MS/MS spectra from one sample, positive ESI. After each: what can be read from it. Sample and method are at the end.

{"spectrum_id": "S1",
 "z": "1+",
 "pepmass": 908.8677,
 "ions": [[523.472,3,"C33H63O4+"],[551.504,7,"C35H67O4+"],[579.536,10,"C37H71O4+"],[607.567,52,"C39H75O4+"],[635.600,23,"C41H79O4+"],[663.628,3,"C43H83O4+"],[908.867,100,"C57H114NO6+ (precursor)"]]}
-> Level 3: TG 54:0 | C57H110O6 | [M+NH4]+. Observed at 11.2 min.

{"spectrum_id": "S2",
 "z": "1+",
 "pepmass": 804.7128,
 "ions": [[467.409,9,"C29H55O4+"],[493.425,15,"C31H57O4+"],[507.439,9,"C32H59O4+"],[547.471,13,"C35H63O4+"],[575.503,12,"C37H67O4+"],[577.519,18,"C37H69O4+"],[766.688,15],[781.559,8],[781.693,7],[804.709,100,"C50H94NO6+ (precursor)"]]}
-> Level 3: TG 47:3 | C50H90O6 | [M+NH4]+. Observed at 9.8 min.

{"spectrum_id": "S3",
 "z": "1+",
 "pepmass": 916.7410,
 "ions": [[571.472,13,"C37H63O4+"],[597.487,5,"C39H65O4+"],[601.518,9,"C39H69O4+"],[603.534,6,"C39H71O4+"],[615.497,5,"C39H67O5+"],[617.514,12,"C39H69O5+"],[619.529,6,"C39H71O5+"],[881.750,9],[899.763,10],[916.748,100,"C59H98NO6+ (precursor)"]]}
-> [M+NH4]+ of TG 56:10, C59H94O6 (rule-based lipid annotation). Observed at 9.6 min.

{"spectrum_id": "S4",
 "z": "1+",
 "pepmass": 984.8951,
 "ions": [[599.503,14,"C39H67O4+"],[601.518,4,"C39H69O4+"],[603.535,2,"C39H71O4+"],[647.597,2,"C42H79O4+"],[685.613,5,"C45H81O4+"],[687.629,27,"C45H83O4+"],[689.643,2,"C45H85O4+"],[946.876,10,"C60H116NO6+ (loss of C3H2)"],[967.870,9,"C63H115O6+ (loss of NH3)"],[984.897,100,"C63H118NO6+ (precursor)"]]}
-> The ion is C63H118NO6+. Likely class: Glycerolipids. Confidence 1.00. Observed at 11.1 min.

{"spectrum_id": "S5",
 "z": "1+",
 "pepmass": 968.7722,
 "ions": [[311.238,2,"C22H31O+"],[337.274,4,"C21H37O3+"],[599.504,36,"C39H67O4+"],[623.506,21,"C41H67O4+"],[647.505,28,"C43H67O4+"],[649.521,6,"C43H69O4+"],[927.744,5,"C61H99O6+ (loss of C2H3N)"],[944.772,12],[951.746,4,"C63H99O6+ (loss of NH3)"],[968.774,100,"C63H102NO6+ (precursor)"]]}
-> The ion is C63H102NO6+. Likely class: Glycerolipids. Confidence 0.99. Observed at 9.9 min.

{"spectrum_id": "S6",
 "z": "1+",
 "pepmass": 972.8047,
 "ions": [[601.521,5,"C39H69O4+"],[623.504,5,"C41H67O4+"],[627.534,16,"C41H71O4+"],[649.518,6,"C43H69O4+"],[651.534,10,"C43H71O4+"],[878.728,5,"C56H96NO6+ (loss of C7H10)"],[948.797,6],[955.775,6,"C63H103O6+ (loss of NH3)"],[963.814,25],[972.803,100,"C63H106NO6+ (precursor)"]]}
-> Lipid: TG 60:10 (C63H102O6, [M+NH4]+). Observed at 10.2 min.

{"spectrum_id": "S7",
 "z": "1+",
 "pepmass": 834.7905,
 "ions": [[537.524,77,"C35H69O3+"],[561.524,100,"C37H69O3+"],[563.539,15,"C37H71O3+"],[575.508,17],[589.554,34,"C39H73O3+"],[617.550,22],[619.568,34,"C40H75O4+"],[655.568,23],[671.578,49],[834.794,61,"C53H104NO5+ (precursor)"]]}
-> Likely formula C53H100O5 ([M+NH4]+, ion C53H104NO5+). Likely class: Glycerolipids. Confidence 0.94. Observed at 10.7 min.

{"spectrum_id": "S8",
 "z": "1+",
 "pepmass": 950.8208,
 "ions": [[313.253,3,"C22H33O+"],[601.520,13,"C39H69O4+"],[603.535,24,"C39H71O4+"],[629.551,12,"C41H73O4+"],[649.519,9,"C43H69O4+"],[651.535,29,"C43H71O4+"],[653.551,17,"C43H73O4+"],[915.809,9,"C61H105NO4+•"],[933.793,27,"C61H105O6+ (loss of NH3)"],[950.818,100,"C61H108NO6+ (precursor)"]]}
-> The ion is C61H108NO6+. Likely class: Glycerolipids. Confidence 1.00. Observed at 10.4 min.

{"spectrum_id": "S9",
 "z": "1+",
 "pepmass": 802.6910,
 "ions": [[467.411,9,"C29H55O4+"],[491.411,12,"C31H55O4+"],[505.425,12,"C32H57O4+"],[522.522,8],[573.489,7,"C37H65O4+"],[575.504,21,"C37H67O4+"],[744.627,8,"C47H84O6+•"],[764.680,13,"C47H90NO6+ (loss of C3H2)"],[779.684,39],[802.693,100,"C50H92NO6+ (precursor)"]]}
-> Precursor ion composition C50H92NO6+; no structure assigned. Observed at 9.5 min.

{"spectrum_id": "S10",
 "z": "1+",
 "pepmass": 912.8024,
 "ions": [[589.518,2,"C38H69O4+"],[599.503,16,"C39H67O4+"],[601.518,7,"C39H69O4+"],[613.520,9,"C40H69O4+"],[615.536,28,"C40H71O4+"],[617.551,2,"C40H73O4+"],[872.774,2,"C55H102NO6+ (loss of C3H4)"],[889.801,34],[895.779,13,"C58H103O6+ (loss of NH3)"],[912.803,100,"C58H106NO6+ (precursor)"]]}
-> triacylglycerol; TG 55:5; C58H102O6; [M+NH4]+. Observed at 10.3 min.

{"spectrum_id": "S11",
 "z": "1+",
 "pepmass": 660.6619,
 "ions": [[252.269,4,"C17H34N+"],[264.270,46,"C18H34N+"],[282.281,8],[630.651,3],[630.665,4],[642.653,17,"C44H84NO+ (loss of H2O)"],[658.569,1],[660.668,100,"C44H86NO2+ (precursor)"]]}
-> Likely formula C44H87NO3 ([M+H-H2O]+, ion C44H86NO2+). Likely class: Sphingolipids. Confidence 0.92. Observed at 9.3 min.

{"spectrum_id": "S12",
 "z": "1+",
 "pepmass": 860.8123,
 "ions": [[411.047,9],[561.522,33,"C37H69O3+"],[563.540,59,"C37H71O3+"],[575.505,11,"C37H67O4+"],[587.540,53,"C39H71O3+"],[589.558,10,"C39H73O3+"],[604.537,46],[605.552,17,"C39H73O4+"],[843.779,63,"C55H103O5+ (loss of NH3)"],[860.805,100,"C55H106NO5+ (precursor)"]]}
-> Likely formula C55H102O5 ([M+NH4]+, ion C55H106NO5+). Likely class: Glycerolipids. Confidence 0.95. Observed at 10.8 min.

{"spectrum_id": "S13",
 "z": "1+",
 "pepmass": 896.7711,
 "ions": [[263.236,12,"C18H31O+"],[337.274,12,"C21H37O3+"],[597.487,35,"C39H65O4+"],[599.502,100,"C39H67O4+"],[600.536,21,"C39H70NO3+"],[600.927,24],[601.514,26],[861.736,16,"C57H97O5+ (loss of H2O + NH3)"],[879.744,97,"C57H99O6+ (loss of NH3)"],[896.771,61,"C57H102NO6+ (precursor)"]]}
-> The ion is C57H102NO6+. Likely class: Glycerolipids. Confidence 1.00. Observed at 10.0 min.

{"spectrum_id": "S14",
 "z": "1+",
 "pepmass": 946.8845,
 "ions": [[575.502,8,"C37H67O4+"],[603.534,8,"C39H71O4+"],[619.564,6,"C40H75O4+"],[621.578,4],[645.581,5,"C42H77O4+"],[647.598,17,"C42H79O4+"],[649.613,11,"C42H81O4+"],[673.613,9,"C44H81O4+"],[920.862,14,"C58H114NO6+ (loss of C2H2)"],[946.876,100,"C60H116NO6+ (precursor)"]]}
-> The ion is C60H116NO6+. Likely class: Glycerolipids. Confidence 1.00. Observed at 11.1 min.

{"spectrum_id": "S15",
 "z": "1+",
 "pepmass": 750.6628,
 "ions": [[453.394,22,"C28H53O4+"],[477.395,19,"C30H53O4+"],[561.492,6],[575.505,19,"C37H67O4+"],[577.426,8],[577.520,21,"C37H69O4+"],[589.520,7,"C38H69O4+"],[724.648,13,"C44H86NO6+ (loss of C2H2)"],[724.721,8],[750.661,100,"C46H88NO6+ (precursor)"]]}
-> The ion is C46H88NO6+. Likely class: Glycerolipids. Confidence 1.00. Observed at 9.4 min.

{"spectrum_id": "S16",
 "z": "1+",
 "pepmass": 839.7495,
 "ions": [[537.524,79,"C35H69O3+"],[561.526,100,"C37H69O3+"],[563.538,25],[575.504,27],[589.553,26],[619.560,23],[671.582,27],[834.604,17],[834.794,57],[839.750,95,"C53H100NaO5+ (precursor)"]]}
-> Ion formula probably C53H100NaO5+. Observed at 10.7 min.

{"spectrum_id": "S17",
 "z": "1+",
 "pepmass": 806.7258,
 "ions": [[507.441,8,"C32H59O4+"],[509.457,22,"C32H61O4+"],[521.457,5,"C33H61O4+"],[533.457,14,"C34H61O4+"],[535.473,15,"C34H63O4+"],[547.473,18,"C35H63O4+"],[561.489,17,"C36H65O4+"],[575.504,13,"C37H67O4+"],[780.710,10,"C48H94NO6+ (loss of C2H2)"],[806.726,100,"C50H96NO6+ (precursor)"]]}
-> The ion is C50H96NO6+. Likely class: Glycerolipids. Confidence 1.00. Observed at 9.9 min.

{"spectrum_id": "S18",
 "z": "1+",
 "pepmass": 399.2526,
 "ions": [[149.130,6],[181.085,8,"C10H13O3+"],[197.080,67,"C10H13O4+"],[199.074,7],[205.086,5,"C12H13O3+"],[299.163,6,"C19H23O3+"],[353.249,8,"C24H33O2+ (loss of CH2O2)"],[367.228,14,"C24H31O3+ (loss of CH4O)"],[381.243,20,"C25H33O3+ (loss of H2O)"],[399.253,100,"C25H35O4+ (precursor)"]]}
-> The ion is C25H35O4+. Confidence 0.98. Observed at 9.5 min.

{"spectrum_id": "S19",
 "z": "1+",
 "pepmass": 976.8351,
 "ions": [[599.505,6,"C39H67O4+"],[601.521,7,"C39H69O4+"],[603.535,10,"C39H71O4+"],[627.536,14,"C41H71O4+"],[629.551,19,"C41H73O4+"],[631.568,5,"C41H75O4+"],[653.550,4,"C43H73O4+"],[677.552,5,"C45H73O4+"],[959.811,9,"C63H107O6+ (loss of NH3)"],[976.836,100,"C63H110NO6+ (precursor)"]]}
-> Level 3: TG 60:8 | C63H106O6 | [M+NH4]+. Observed at 10.4 min.

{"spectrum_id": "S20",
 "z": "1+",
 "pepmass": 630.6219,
 "ions": [[252.269,6,"C17H34N+"],[262.248,5],[262.267,5],[264.270,45,"C18H34N+"],[282.281,6],[600.607,3,"C41H78NO+ (loss of CH2O)"],[612.605,17],[630.617,100,"C42H80NO2+ (precursor)"]]}
-> Lipid: Cer 18:1;O2/24:1 (C42H81NO3, [M+H-H2O]+). Observed at 10.2 min.

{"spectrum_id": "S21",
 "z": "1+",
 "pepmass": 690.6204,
 "ions": [[369.352,100,"C27H45+"],[551.504,29],[653.550,6],[690.619,14,"C47H80NO2+ (precursor)"]]}
-> Level 3: CE 20:4 | C47H76O2 | [M+NH4]+. Observed at 10.5 min.

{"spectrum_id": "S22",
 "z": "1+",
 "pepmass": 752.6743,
 "ions": [[453.394,24,"C28H53O4+"],[465.396,4,"C29H53O4+"],[467.411,4,"C29H55O4+"],[479.409,27,"C30H55O4+"],[481.425,6,"C30H57O4+"],[493.425,8,"C31H57O4+"],[563.504,10,"C36H67O4+"],[577.517,21,"C37H69O4+"],[591.535,6,"C38H71O4+"],[752.677,100,"C46H90NO6+ (precursor)"]]}
-> Lipid: TG 43:1 (C46H86O6, [M+NH4]+). Observed at 9.6 min.

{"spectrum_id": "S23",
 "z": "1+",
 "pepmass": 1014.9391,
 "ions": [[575.503,1,"C37H67O4+"],[603.535,18,"C39H71O4+"],[631.567,2,"C41H75O4+"],[687.629,2,"C45H83O4+"],[713.645,7,"C47H85O4+"],[715.661,26,"C47H87O4+"],[717.676,8,"C47H89O4+"],[741.676,2,"C49H89O4+"],[997.919,3,"C65H121O6+ (loss of NH3)"],[1014.945,100,"C65H124NO6+ (precursor)"]]}
-> Lipid: TG 62:3 (C65H120O6, [M+NH4]+). Observed at 11.5 min.

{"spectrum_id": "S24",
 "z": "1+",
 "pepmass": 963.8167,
 "ions": [[59.064,9],[599.504,28,"C39H67O4+"],[601.520,58,"C39H69O4+"],[627.537,7,"C41H71O4+"],[649.521,51,"C43H69O4+"],[651.535,76],[878.725,9,"C56H96NO6+ (loss of C5H11N)"],[931.773,30],[948.802,53],[963.813,100,"C61H107N2O6+ (precursor)"]]}
-> The ion is C61H107N2O6+. Another ion of the same compound would help confirm this. Confidence 0.91. Observed at 10.2 min.

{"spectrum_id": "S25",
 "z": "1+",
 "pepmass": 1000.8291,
 "ions": [[575.501,11],[601.521,29,"C39H69O4+"],[603.535,58,"C39H71O4+"],[629.553,29,"C41H73O4+"],[649.522,24,"C43H69O4+"],[651.534,72,"C43H71O4+"],[653.551,52,"C43H73O4+"],[933.795,36],[950.818,100,"C61H108NO6+ (loss of C4H2)"],[1000.837,99,"C65H110NO6+ (precursor)"]]}
-> Precursor ion composition C65H110NO6+; no structure assigned. Observed at 10.4 min.

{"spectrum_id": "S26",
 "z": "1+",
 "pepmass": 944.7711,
 "ions": [[203.179,1,"C15H23+"],[269.227,1,"C20H29+"],[311.237,1,"C22H31O+"],[313.275,3,"C19H37O3+"],[599.505,15,"C39H67O4+"],[623.505,18,"C41H67O4+"],[671.505,5,"C45H67O4+"],[905.752,9,"C58H99NO6+•"],[927.749,4,"C61H99O6+ (loss of NH3)"],[944.773,100,"C61H102NO6+ (precursor)"]]}
-> The ion is C61H102NO6+. Likely class: Glycerolipids. Confidence 0.99. Observed at 10.0 min.

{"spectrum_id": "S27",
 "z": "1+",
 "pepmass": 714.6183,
 "ions": [[264.269,6,"C18H34N+"],[369.352,100,"C27H45+"],[561.509,4],[563.506,4],[565.519,14],[632.569,4],[632.633,17],[649.518,34],[714.616,27,"C49H80NO2+ (precursor)"]]}
-> [M+NH4]+ of CE 22:6, C49H76O2 (rule-based lipid annotation). The chain is known only by its carbons and double bonds. Observed at 10.5 min.

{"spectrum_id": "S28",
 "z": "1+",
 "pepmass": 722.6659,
 "ions": [[264.269,54,"C18H34N+"],[311.257,6,"C19H35O3+"],[339.287,19],[423.384,24,"C27H51O3+"],[451.417,9,"C29H55O3+"],[642.657,9,"C44H84NO+ (loss of CH4O4)"],[660.666,100,"C44H86NO2+ (loss of CH2O3)"],[687.630,89,"C45H83O4+ (loss of H2O + NH3)"],[705.485,7],[722.668,48,"C45H88NO5+ (precursor)"]]}
-> The ion is C45H88NO5+. Likely class: Glycerolipids. Confidence 0.90. Observed at 9.3 min.

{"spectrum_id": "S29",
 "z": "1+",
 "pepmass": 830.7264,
 "ions": [[519.442,14,"C33H59O4+"],[521.457,27,"C33H61O4+"],[533.457,13,"C34H61O4+"],[547.474,50,"C35H63O4+"],[573.489,31,"C37H65O4+"],[575.504,7,"C37H67O4+"],[601.521,18,"C39H69O4+"],[813.698,8,"C52H93O6+ (loss of NH3)"],[818.722,15],[830.726,100,"C52H96NO6+ (precursor)"]]}
-> The ion is C52H96NO6+. Likely class: Glycerolipids. Confidence 0.98. Observed at 9.8 min.

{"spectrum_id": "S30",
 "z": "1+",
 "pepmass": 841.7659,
 "ions": [[537.523,12,"C35H69O3+"],[551.504,2],[563.540,34],[565.556,2,"C37H73O3+"],[577.521,4,"C37H69O4+"],[591.573,1],[819.781,5],[836.615,2],[836.805,16],[841.763,100,"C53H102NaO5+ (precursor)"]]}
-> Ion formula probably C53H102NaO5+. Observed at 10.9 min.

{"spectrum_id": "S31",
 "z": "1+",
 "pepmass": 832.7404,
 "ions": [[533.458,9,"C34H61O4+"],[535.473,29,"C34H63O4+"],[547.474,8,"C35H63O4+"],[559.474,7,"C36H63O4+"],[561.489,24,"C36H65O4+"],[573.489,22,"C37H65O4+"],[575.505,10,"C37H67O4+"],[601.521,8,"C39H69O4+"],[818.727,14,"C51H96NO6+ (loss of CH2)"],[832.742,100,"C52H98NO6+ (precursor)"]]}
-> The ion is C52H98NO6+. Likely class: Glycerolipids. Confidence 1.00. Observed at 10.0 min.

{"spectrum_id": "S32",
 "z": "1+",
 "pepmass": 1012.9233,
 "ions": [[599.503,3,"C39H67O4+"],[601.519,14,"C39H69O4+"],[627.534,1,"C41H71O4+"],[629.550,1,"C41H73O4+"],[687.630,1,"C45H83O4+"],[713.645,16,"C47H85O4+"],[715.660,20,"C47H87O4+"],[819.041,3],[995.900,7,"C65H119O6+ (loss of NH3)"],[1012.929,100,"C65H122NO6+ (precursor)"]]}
-> Lipid: TG 62:4 (C65H118O6, [M+NH4]+). Observed at 11.3 min.

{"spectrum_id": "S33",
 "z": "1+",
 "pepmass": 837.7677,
 "ions": [[59.063,3],[239.237,4],[523.471,40,"C33H63O4+"],[549.488,100,"C35H65O4+"],[551.503,39,"C35H67O4+"],[577.519,51],[837.765,34,"C51H101N2O6+ (precursor)"]]}
-> The ion is C51H101N2O6+. Another ion of the same compound would help confirm this. Confidence 0.92. Observed at 10.3 min.

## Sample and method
Sample origin: Rattus norvegicus
Preparation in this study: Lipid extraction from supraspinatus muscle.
Material: supraspinatus muscle
Setting: left shoulder
Health: rotator cuff tear
Time: 30 days after surgery
Title: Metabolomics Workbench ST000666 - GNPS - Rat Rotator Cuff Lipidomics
